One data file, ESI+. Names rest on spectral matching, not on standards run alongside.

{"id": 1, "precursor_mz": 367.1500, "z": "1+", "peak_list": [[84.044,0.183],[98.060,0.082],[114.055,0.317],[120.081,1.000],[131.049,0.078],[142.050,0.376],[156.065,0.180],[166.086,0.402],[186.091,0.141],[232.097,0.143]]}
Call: C17H23N2O7+; most likely C17H22N2O7 as [M+H]+. No structure assigned. Class: Carboxylic acids and derivatives. Estimated probability 0.96. It comes off at 3.4 min.
Chance of each structure for C17H22N2O7 [M+H]+: COCC(=O)NC(CCC(=O)NC(Cc1ccccc1)C(=O)O)C(=O)O (in silico), p=0.13; other, p=0.87
Peak formulas, by exact mass: m/z 84.044 C4H6NO+; m/z 98.060 C5H8NO+; m/z 114.055 C5H8NO2+; m/z 120.081 C8H10N+; m/z 131.049 C9H7O+; m/z 142.050 C6H8NO3+; m/z 156.065 C7H10NO3+; m/z 166.086 C9H12NO2+; m/z 186.091 C12H12NO+; m/z 232.097 C13H14NO3+

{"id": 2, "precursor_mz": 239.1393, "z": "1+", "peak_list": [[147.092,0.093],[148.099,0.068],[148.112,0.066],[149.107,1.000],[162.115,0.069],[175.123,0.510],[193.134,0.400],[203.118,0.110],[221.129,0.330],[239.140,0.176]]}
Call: C12H19N2O3+; most likely C12H18N2O3 as [M+H]+. No structure assigned. Estimated probability 0.93. It comes off at 3.4 min.
Peak formulas, by exact mass: m/z 147.092 C9H11N2+; m/z 148.112 C10H14N+; m/z 149.107 C9H13N2+; m/z 175.123 C11H15N2+; m/z 193.134 C11H17N2O+; m/z 203.118 C12H15N2O+; m/z 221.129 C12H17N2O2+; m/z 239.140 precursor

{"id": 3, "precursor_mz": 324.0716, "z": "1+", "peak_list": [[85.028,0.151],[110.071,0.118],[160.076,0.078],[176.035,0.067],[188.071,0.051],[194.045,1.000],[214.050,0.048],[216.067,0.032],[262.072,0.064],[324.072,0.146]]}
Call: C14H14NO8+; most likely C14H13NO8 as [M+H]+. No structure assigned. Estimated probability 0.87. It comes off at 3.4 min.
Chance of each structure for C14H13NO8 [M+H]+: O=C(O)CCC(C(=O)O)N1Cc2c(C(=O)O)cc(O)cc2C1=O (in silico), p=0.21; other, p=0.79
Peak formulas, by exact mass: m/z 85.028 C4H5O2+; m/z 160.076 C10H10NO+; m/z 176.035 C9H6NO3+; m/z 188.071 C11H10NO2+; m/z 194.045 C9H8NO4+; m/z 214.050 C12H8NO3+; m/z 262.072 C13H12NO5+; m/z 324.072 precursor

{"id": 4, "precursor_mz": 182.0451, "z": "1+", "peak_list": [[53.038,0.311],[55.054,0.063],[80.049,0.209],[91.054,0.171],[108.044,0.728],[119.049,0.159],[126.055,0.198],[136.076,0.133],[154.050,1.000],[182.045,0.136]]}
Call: The ion is C8H8NO4+. Class: Pyridines and derivatives. Estimated probability 1.00. It comes off at 3.4 min.
Peak formulas, by exact mass: m/z 53.038 C4H5+; m/z 80.049 C5H6N+; m/z 91.054 C7H7+; m/z 108.044 C6H6NO+; m/z 126.055 C6H8NO2+; m/z 154.050 C7H8NO3+; m/z 182.045 precursor

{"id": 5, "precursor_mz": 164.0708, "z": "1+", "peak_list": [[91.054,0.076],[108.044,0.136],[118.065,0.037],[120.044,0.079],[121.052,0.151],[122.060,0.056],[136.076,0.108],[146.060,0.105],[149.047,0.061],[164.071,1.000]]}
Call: The ion is C9H10NO2+. Estimated probability 1.00. It comes off at 3.4 min.
Peak formulas, by exact mass: m/z 91.054 C7H7+; m/z 108.044 C6H6NO+; m/z 118.065 C8H8N+; m/z 120.044 C7H6NO+; m/z 121.052 C7H7NO+•; m/z 122.060 C7H8NO+; m/z 136.076 C8H10NO+; m/z 146.060 C9H8NO+; m/z 149.047 C8H7NO2+•; m/z 164.071 precursor

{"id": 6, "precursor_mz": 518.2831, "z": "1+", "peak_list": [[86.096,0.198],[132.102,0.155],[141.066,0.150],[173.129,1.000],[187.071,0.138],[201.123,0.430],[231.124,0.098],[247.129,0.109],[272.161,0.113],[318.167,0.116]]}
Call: C22H40N5O9+; most likely C22H39N5O9 as [M+H]+. No structure assigned. Class: Carboxylic acids and derivatives. Estimated probability 0.97. It comes off at 3.4 min.
Peak formulas, by exact mass: m/z 86.096 C5H12N+; m/z 132.102 C6H14NO2+; m/z 141.066 C6H9N2O2+; m/z 173.129 C8H17N2O2+; m/z 187.071 C7H11N2O4+; m/z 201.123 C9H17N2O3+; m/z 231.124 C12H15N4O+; m/z 247.129 C10H19N2O5+; m/z 272.161 C12H22N3O4+; m/z 318.167 C13H24N3O6+

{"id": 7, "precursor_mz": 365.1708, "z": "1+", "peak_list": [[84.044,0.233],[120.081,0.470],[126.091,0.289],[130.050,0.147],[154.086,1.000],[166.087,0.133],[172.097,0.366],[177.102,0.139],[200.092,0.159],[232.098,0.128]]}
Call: C18H25N2O6+; most likely C18H24N2O6 as [M+H]+. No structure assigned. Class: Carboxylic acids and derivatives. Estimated probability 0.95. It comes off at 3.5 min.
Chance of each structure for C18H24N2O6 [M+H]+: CC(C)C(=O)NC(CCC(=O)NC(Cc1ccccc1)C(=O)O)C(=O)O (in silico), p=0.16; CCCC(=O)NC(CCC(=O)NC(Cc1ccccc1)C(=O)O)C(=O)O (in silico), p=0.06; other, p=0.78
Peak formulas, by exact mass: m/z 84.044 C4H6NO+; m/z 120.081 C8H10N+; m/z 126.091 C7H12NO+; m/z 130.050 C5H8NO3+; m/z 154.086 C8H12NO2+; m/z 166.087 C9H12NO2+; m/z 172.097 C8H14NO3+; m/z 177.102 C10H13N2O+; m/z 200.092 C9H14NO4+

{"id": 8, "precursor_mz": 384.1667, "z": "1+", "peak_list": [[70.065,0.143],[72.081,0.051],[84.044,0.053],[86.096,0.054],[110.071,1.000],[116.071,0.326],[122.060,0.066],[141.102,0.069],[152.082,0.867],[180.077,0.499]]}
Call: C19H22N5O4+; most likely C19H21N5O4 as [M+H]+. No structure assigned. Class: Carboxylic acids and derivatives. Estimated probability 0.97. It comes off at 3.5 min.
Chance of each structure for C19H21N5O4 [M+H]+: CC(=O)NC(Cc1cnc[nH]1)C(=O)NC(Cc1c[nH]c2ccccc12)C(=O)O (in silico), p=0.21; other, p=0.79
Peak formulas, by exact mass: m/z 70.065 C4H8N+; m/z 72.081 C4H10N+; m/z 84.044 C4H6NO+; m/z 86.096 C5H12N+; m/z 110.071 C5H8N3+; m/z 116.071 C5H10NO2+; m/z 122.060 C7H8NO+; m/z 141.102 C7H13N2O+; m/z 152.082 C7H10N3O+; m/z 180.077 C8H10N3O2+

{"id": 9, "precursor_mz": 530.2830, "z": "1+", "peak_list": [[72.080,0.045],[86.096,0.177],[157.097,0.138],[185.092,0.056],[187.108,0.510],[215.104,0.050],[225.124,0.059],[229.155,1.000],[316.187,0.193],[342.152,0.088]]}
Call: C23H40N5O9+; most likely C23H39N5O9 as [M+H]+. No structure assigned. Class: Polypeptides. Estimated probability 0.99. It comes off at 3.5 min.
Peak formulas, by exact mass: m/z 72.080 C4H10N+; m/z 86.096 C5H12N+; m/z 157.097 C7H13N2O2+; m/z 185.092 C8H13N2O3+; m/z 187.108 C8H15N2O3+; m/z 215.104 C9H15N2O4+; m/z 225.124 C11H17N2O3+; m/z 229.155 C11H21N2O3+; m/z 316.187 C14H26N3O5+; m/z 342.152 C11H24N3O9+

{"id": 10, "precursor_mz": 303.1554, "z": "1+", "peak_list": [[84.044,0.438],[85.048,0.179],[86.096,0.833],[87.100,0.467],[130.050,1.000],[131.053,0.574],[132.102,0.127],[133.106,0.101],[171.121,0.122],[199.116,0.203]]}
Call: C13H23N2O6+; most likely C13H22N2O6 as [M+H]+. No structure assigned. Class: Carboxylic acids and derivatives. Estimated probability 0.99. It comes off at 3.5 min.
Peak formulas, by exact mass: m/z 84.044 C4H6NO+; m/z 86.096 C5H12N+; m/z 130.050 C5H8NO3+; m/z 132.102 C6H14NO2+

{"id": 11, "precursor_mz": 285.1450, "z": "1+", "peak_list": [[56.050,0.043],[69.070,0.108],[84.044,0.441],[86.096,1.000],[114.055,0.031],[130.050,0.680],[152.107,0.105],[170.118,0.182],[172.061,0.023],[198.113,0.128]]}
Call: The ion is C13H21N2O5+. Class: Carboxylic acids and derivatives. Estimated probability 0.93. It comes off at 3.5 min.
Chance of each structure for C13H22N2O6 [M+H-H2O]+: CC(=O)NC(CCC(=O)NC(CC(C)C)C(=O)O)C(=O)O (in silico), p=0.16; other, p=0.84
Peak formulas, by exact mass: m/z 56.050 C3H6N+; m/z 69.070 C5H9+; m/z 84.044 C4H6NO+; m/z 86.096 C5H12N+; m/z 130.050 C5H8NO3+; m/z 152.107 C9H14NO+; m/z 170.118 C9H16NO2+; m/z 198.113 C10H16NO3+

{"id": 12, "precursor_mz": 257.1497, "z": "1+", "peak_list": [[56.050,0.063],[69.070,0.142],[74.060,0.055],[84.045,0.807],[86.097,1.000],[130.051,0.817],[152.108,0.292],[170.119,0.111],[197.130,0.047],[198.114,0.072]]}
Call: The ion is C12H21N2O4+. Another ion of the same compound would help confirm this. Estimated probability 0.97. It comes off at 3.5 min.
Peak formulas, by exact mass: m/z 56.050 C3H6N+; m/z 69.070 C5H9+; m/z 74.060 C3H8NO+; m/z 84.045 C4H6NO+; m/z 86.097 C5H12N+; m/z 130.051 C5H8NO3+

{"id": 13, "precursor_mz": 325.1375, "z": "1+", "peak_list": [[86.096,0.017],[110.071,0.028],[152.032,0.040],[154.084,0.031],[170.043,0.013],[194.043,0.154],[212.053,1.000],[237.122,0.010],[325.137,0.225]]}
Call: C13H22N2NaO6+; most likely C13H22N2O6 as [M+Na]+. No structure assigned. Class: Carboxylic acids and derivatives. Estimated probability 0.99. It comes off at 3.5 min.
Peak formulas, by exact mass: m/z 194.043 C7H9NNaO4+; m/z 212.053 C7H11NNaO5+; m/z 325.137 precursor

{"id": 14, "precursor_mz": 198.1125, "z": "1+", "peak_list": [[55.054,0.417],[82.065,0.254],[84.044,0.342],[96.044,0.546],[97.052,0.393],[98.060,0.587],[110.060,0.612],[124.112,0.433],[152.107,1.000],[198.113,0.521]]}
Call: The ion is C10H16NO3+. Estimated probability 0.98. It comes off at 3.5 min.
Peak formulas, by exact mass: m/z 55.054 C4H7+; m/z 82.065 C5H8N+; m/z 84.044 C4H6NO+; m/z 96.044 C5H6NO+; m/z 98.060 C5H8NO+; m/z 110.060 C6H8NO+; m/z 124.112 C8H14N+; m/z 152.107 C9H14NO+; m/z 198.113 precursor

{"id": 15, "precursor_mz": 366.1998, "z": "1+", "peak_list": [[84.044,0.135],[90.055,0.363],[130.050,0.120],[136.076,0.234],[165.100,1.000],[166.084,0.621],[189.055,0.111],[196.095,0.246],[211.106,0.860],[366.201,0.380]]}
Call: C16H29N3NaO5+; most likely C16H29N3O5 as [M+Na]+. No structure assigned. Class: Carboxylic acids and derivatives. Estimated probability 0.98. It comes off at 3.5 min.
Peak formulas, by exact mass: m/z 84.044 C4H6NO+; m/z 90.055 C3H8NO2+; m/z 130.050 C5H8NO3+; m/z 136.076 C8H10NO+; m/z 165.100 C7H14N2NaO+; m/z 166.084 C7H13NNaO2+; m/z 189.055 C11H9O3+; m/z 196.095 C8H15NNaO3+; m/z 211.106 C8H16N2NaO3+; m/z 366.201 precursor

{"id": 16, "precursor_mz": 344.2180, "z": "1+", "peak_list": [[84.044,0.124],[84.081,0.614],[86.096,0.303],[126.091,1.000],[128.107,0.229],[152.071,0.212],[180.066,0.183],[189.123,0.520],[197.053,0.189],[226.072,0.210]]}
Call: C16H30N3O5+; most likely C16H29N3O5 as [M+H]+. No structure assigned. Class: Carboxylic acids and derivatives. Another ion of the same compound would help confirm this. Estimated probability 0.92. It comes off at 3.5 min.
Peak formulas, by exact mass: m/z 84.044 C4H6NO+; m/z 84.081 C5H10N+; m/z 86.096 C5H12N+; m/z 126.091 C7H12NO+; m/z 128.107 C7H14NO+; m/z 152.071 C8H10NO2+; m/z 180.066 C9H10NO3+; m/z 189.123 C8H17N2O3+

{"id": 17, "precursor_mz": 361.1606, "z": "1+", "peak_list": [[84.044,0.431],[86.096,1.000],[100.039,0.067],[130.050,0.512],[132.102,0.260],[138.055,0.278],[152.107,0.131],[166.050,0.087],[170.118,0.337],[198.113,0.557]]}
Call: C15H25N2O8+; most likely C15H24N2O8 as [M+H]+. No structure assigned. Class: Carboxylic acids and derivatives. Estimated probability 0.94. It comes off at 3.5 min.
Chance of each structure for C15H24N2O8 [M+H]+: CC(C)CC(NC(=O)CCC(NC(=O)CCC(=O)O)C(=O)O)C(=O)O (in silico), p=0.08; CCC(C)C(NC(=O)CCC(NC(=O)CCC(=O)O)C(=O)O)C(=O)O (in silico), p=0.03; other, p=0.89
Peak formulas, by exact mass: m/z 84.044 C4H6NO+; m/z 86.096 C5H12N+; m/z 100.039 C4H6NO2+; m/z 130.050 C5H8NO3+; m/z 132.102 C6H14NO2+; m/z 138.055 C7H8NO2+; m/z 152.107 C9H14NO+; m/z 166.050 C8H8NO3+; m/z 170.118 C9H16NO2+; m/z 198.113 C10H16NO3+

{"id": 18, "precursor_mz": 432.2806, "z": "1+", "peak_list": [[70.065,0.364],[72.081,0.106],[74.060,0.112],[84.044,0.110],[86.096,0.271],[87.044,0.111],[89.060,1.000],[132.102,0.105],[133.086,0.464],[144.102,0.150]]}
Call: The ion is C18H42NO10+. Class: Organooxygen compounds. Estimated probability 1.00. It comes off at 3.6 min.
Peak formulas, by exact mass: m/z 87.044 C4H7O2+; m/z 89.060 C4H9O2+; m/z 133.086 C6H13O3+

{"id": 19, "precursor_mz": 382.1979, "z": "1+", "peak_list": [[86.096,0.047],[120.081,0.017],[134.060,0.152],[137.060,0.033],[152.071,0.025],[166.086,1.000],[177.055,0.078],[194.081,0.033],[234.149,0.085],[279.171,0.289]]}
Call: C18H28N3O6+; most likely C18H27N3O6 as [M+H]+. No structure assigned. Class: Carboxylic acids and derivatives. Estimated probability 1.00. It comes off at 3.6 min.
Peak formulas, by exact mass: m/z 86.096 C5H12N+; m/z 134.060 C8H8NO+; m/z 166.086 C9H12NO2+; m/z 177.055 C10H9O3+; m/z 234.149 C14H20NO2+; m/z 279.171 C15H23N2O3+

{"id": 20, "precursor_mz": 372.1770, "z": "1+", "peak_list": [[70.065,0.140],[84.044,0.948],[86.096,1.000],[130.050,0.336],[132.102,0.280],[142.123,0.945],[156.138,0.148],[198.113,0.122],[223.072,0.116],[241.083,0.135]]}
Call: The ion is C16H26N3O7+. Class: Carboxylic acids and derivatives. Estimated probability 0.97. It comes off at 3.6 min.
Peak formulas, by exact mass: m/z 70.065 C4H8N+; m/z 84.044 C4H6NO+; m/z 86.096 C5H12N+; m/z 130.050 C5H8NO3+; m/z 132.102 C6H14NO2+; m/z 142.123 C8H16NO+; m/z 156.138 C9H18NO+; m/z 198.113 C10H16NO3+; m/z 223.072 C10H11N2O4+; m/z 241.083 C10H13N2O5+

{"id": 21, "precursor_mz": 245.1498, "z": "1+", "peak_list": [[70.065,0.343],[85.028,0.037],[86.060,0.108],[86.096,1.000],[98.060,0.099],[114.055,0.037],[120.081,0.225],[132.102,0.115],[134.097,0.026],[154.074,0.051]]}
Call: C11H21N2O4+; most likely C11H20N2O4 as [M+H]+. No structure assigned. Class: Carboxylic acids and derivatives. Estimated probability 0.85. It comes off at 3.6 min.
Peak formulas, by exact mass: m/z 70.065 C4H8N+; m/z 86.060 C4H8NO+; m/z 86.096 C5H12N+; m/z 98.060 C5H8NO+; m/z 120.081 C8H10N+; m/z 132.102 C6H14NO2+

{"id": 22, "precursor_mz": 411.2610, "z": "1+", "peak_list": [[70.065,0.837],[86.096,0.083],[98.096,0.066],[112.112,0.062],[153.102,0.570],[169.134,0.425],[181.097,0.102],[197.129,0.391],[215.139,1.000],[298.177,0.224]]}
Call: C20H35N4O5+; most likely C20H34N4O5 as [M+H]+. No structure assigned. Class: Polypeptides. Estimated probability 0.98. It comes off at 3.6 min.
Peak formulas, by exact mass: m/z 70.065 C4H8N+; m/z 86.096 C5H12N+; m/z 98.096 C6H12N+; m/z 112.112 C7H14N+; m/z 153.102 C8H13N2O+; m/z 169.134 C9H17N2O+; m/z 181.097 C9H13N2O2+; m/z 197.129 C10H17N2O2+; m/z 215.139 C10H19N2O3+; m/z 298.177 C14H24N3O4+

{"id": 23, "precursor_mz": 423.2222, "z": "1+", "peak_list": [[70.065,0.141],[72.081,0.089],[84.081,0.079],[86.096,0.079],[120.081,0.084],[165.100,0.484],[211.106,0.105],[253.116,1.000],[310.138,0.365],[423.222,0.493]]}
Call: C18H32N4NaO6+; most likely C18H32N4O6 as [M+Na]+. No structure assigned. Estimated probability 0.97. It comes off at 3.6 min.
Peak formulas, by exact mass: m/z 70.065 C4H8N+; m/z 72.081 C4H10N+; m/z 84.081 C5H10N+; m/z 86.096 C5H12N+; m/z 120.081 C8H10N+; m/z 165.100 C7H14N2NaO+; m/z 211.106 C8H16N2NaO3+; m/z 253.116 C10H18N2NaO4+; m/z 310.138 C12H21N3NaO5+; m/z 423.222 precursor

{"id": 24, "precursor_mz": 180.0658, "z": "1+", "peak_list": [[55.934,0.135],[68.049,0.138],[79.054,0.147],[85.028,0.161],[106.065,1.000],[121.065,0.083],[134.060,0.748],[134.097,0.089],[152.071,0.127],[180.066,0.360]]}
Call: The ion is C9H10NO3+. Estimated probability 1.00. It comes off at 3.7 min.
Chance of each structure: 2-pyrrol-1-ylpentanedioic acid, O=C(O)CCC(C(=O)O)n1cccc1 as [M+H-H2O]+, p=0.21; 8-oxo-6,7-dihydro-5H-indolizine-5-carboxylic acid, O=C1CCC(C(=O)O)n2cccc21 as [M+H]+, p=0.03; other, p=0.76
Peak formulas, by exact mass: m/z 68.049 C4H6N+; m/z 79.054 C6H7+; m/z 85.028 C4H5O2+; m/z 106.065 C7H8N+; m/z 121.065 C8H9O+; m/z 134.060 C8H8NO+; m/z 152.071 C8H10NO2+; m/z 180.066 precursor

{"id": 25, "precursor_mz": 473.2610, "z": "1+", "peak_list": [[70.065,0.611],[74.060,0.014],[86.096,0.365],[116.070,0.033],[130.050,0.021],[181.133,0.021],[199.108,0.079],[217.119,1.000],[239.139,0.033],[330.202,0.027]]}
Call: The ion is C21H37N4O8+. Class: Polypeptides. Estimated probability 0.99. It comes off at 3.7 min.
Peak formulas, by exact mass: m/z 70.065 C4H8N+; m/z 86.096 C5H12N+; m/z 199.108 C9H15N2O3+; m/z 217.119 C9H17N2O4+

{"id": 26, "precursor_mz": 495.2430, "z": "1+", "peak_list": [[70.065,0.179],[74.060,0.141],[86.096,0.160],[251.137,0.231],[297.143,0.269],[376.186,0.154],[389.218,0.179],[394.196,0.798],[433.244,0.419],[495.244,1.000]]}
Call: C21H36N4NaO8+; most likely C21H36N4O8 as [M+Na]+. No structure assigned. Another ion of the same compound would help confirm this. Estimated probability 0.92. It comes off at 3.7 min.
Peak formulas, by exact mass: m/z 70.065 C4H8N+; m/z 74.060 C3H8NO+; m/z 86.096 C5H12N+; m/z 251.137 C11H20N2NaO3+; m/z 376.186 C19H26N3O5+; m/z 389.218 C20H29N4O4+; m/z 495.244 precursor

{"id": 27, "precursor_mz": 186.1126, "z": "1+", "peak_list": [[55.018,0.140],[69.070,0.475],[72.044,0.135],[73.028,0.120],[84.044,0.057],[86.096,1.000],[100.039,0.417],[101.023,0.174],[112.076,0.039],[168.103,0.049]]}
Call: The ion is C9H16NO3+. Estimated probability 1.00. It comes off at 3.7 min.
Peak formulas, by exact mass: m/z 55.018 C3H3O+; m/z 69.070 C5H9+; m/z 72.044 C3H6NO+; m/z 73.028 C3H5O2+; m/z 84.044 C4H6NO+; m/z 86.096 C5H12N+; m/z 100.039 C4H6NO2+; m/z 101.023 C4H5O3+; m/z 168.103 C9H14NO2+

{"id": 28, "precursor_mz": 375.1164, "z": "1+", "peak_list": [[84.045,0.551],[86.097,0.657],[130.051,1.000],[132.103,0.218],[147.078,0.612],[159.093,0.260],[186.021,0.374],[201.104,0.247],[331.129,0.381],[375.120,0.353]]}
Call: The ion is C16H20N2NaO7+. Class: Carboxylic acids and derivatives. Another ion of the same compound would help confirm this. Estimated probability 0.94. It comes off at 3.7 min.
Peak formulas, by exact mass: m/z 84.045 C4H6NO+; m/z 86.097 C5H12N+; m/z 130.051 C5H8NO3+; m/z 147.078 C8H12NaO+; m/z 159.093 C10H11N2+; m/z 375.120 precursor

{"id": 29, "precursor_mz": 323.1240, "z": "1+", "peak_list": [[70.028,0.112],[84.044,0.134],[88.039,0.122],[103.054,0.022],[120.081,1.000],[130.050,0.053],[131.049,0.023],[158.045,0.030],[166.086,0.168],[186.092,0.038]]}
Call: C15H19N2O6+; most likely C15H18N2O6 as [M+H]+. No structure assigned. Class: Carboxylic acids and derivatives. Estimated probability 0.97. It comes off at 3.8 min.
Chance of each structure for C15H18N2O6 [M+H]+: CC(=O)NC(CC(=O)O)C(=O)NC(Cc1ccccc1)C(=O)O (in silico), p=0.21; other, p=0.79
Peak formulas, by exact mass: m/z 70.028 C3H4NO+; m/z 84.044 C4H6NO+; m/z 88.039 C3H6NO2+; m/z 120.081 C8H10N+; m/z 130.050 C5H8NO3+; m/z 166.086 C9H12NO2+

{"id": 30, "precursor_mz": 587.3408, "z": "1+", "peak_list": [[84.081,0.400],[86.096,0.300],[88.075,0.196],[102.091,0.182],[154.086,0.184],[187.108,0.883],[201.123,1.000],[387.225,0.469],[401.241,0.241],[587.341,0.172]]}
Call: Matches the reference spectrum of desmethylenylnocardamine. Formula C26H46N6O9, ion [M+H]+, structure O=C1CCC(=O)N(O)CCCCNC(=O)CCC(=O)N(O)CCCCCNC(=O)CCC(=O)N(O)CCCCCN1. Stereochemistry is not determined. Belongs to Phenylpropanoids and polyketides > Macrolactams. It comes off at 3.8 min.
Peak formulas, by exact mass: m/z 84.081 C5H10N+; m/z 88.075 C4H10NO+; m/z 102.091 C5H12NO+; m/z 154.086 C8H12NO2+; m/z 187.108 C8H15N2O3+; m/z 201.123 C9H17N2O3+; m/z 387.225 C17H31N4O6+; m/z 401.241 C20H35NO7+•; m/z 587.341 precursor

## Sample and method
Sample origin: Amycolatopsis japonicum
Instrument: Orbitrap ID-X
Preparation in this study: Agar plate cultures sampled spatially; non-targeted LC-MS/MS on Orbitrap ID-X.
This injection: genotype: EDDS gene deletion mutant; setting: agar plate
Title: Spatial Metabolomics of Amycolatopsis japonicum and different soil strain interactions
